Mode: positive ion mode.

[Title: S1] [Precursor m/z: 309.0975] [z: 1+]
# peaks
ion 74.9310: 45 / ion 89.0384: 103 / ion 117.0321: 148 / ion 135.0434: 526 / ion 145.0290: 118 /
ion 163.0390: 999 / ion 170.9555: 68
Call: Ion formula C15H17O7+; adduct and structure open. Observed at 2.1 min.

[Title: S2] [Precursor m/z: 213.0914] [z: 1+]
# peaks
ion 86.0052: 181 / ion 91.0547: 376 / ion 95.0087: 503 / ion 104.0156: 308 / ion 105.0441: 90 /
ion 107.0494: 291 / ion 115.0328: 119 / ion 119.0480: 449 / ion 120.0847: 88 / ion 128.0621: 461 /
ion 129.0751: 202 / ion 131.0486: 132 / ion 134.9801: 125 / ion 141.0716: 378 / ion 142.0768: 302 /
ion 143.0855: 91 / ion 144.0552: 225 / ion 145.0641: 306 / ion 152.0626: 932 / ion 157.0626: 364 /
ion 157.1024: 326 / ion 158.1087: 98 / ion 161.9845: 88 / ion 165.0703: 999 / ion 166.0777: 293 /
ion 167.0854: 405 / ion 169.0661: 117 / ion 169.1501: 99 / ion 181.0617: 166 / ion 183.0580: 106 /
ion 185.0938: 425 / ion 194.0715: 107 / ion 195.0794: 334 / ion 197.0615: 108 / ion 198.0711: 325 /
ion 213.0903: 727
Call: Ion formula C14H13O2+; adduct and structure open. Observed at 2.5 min.

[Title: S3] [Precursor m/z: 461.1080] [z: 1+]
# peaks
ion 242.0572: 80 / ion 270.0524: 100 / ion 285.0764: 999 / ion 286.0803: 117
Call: Likely formula C22H20O11 ([M+H]+, ion C22H21O11+). Observed at 2.7 min.

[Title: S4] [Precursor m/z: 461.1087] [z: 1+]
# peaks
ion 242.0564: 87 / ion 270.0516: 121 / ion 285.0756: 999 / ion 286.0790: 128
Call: Likely formula C22H20O11 ([M+H]+, ion C22H21O11+). Observed at 2.7 min.

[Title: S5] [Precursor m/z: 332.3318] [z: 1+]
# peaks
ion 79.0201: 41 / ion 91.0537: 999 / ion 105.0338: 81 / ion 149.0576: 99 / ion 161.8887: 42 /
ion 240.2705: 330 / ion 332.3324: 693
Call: Ion formula C23H42N+; adduct and structure open. Observed at 4.0 min.

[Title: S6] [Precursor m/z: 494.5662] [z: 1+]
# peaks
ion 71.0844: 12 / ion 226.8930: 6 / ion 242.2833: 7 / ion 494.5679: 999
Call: Ion formula C34H72N+; adduct and structure open. Observed at 5.2 min.

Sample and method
MS platform: Maxis II HD Bruker q-TOF
Run details: run type: standard
Project: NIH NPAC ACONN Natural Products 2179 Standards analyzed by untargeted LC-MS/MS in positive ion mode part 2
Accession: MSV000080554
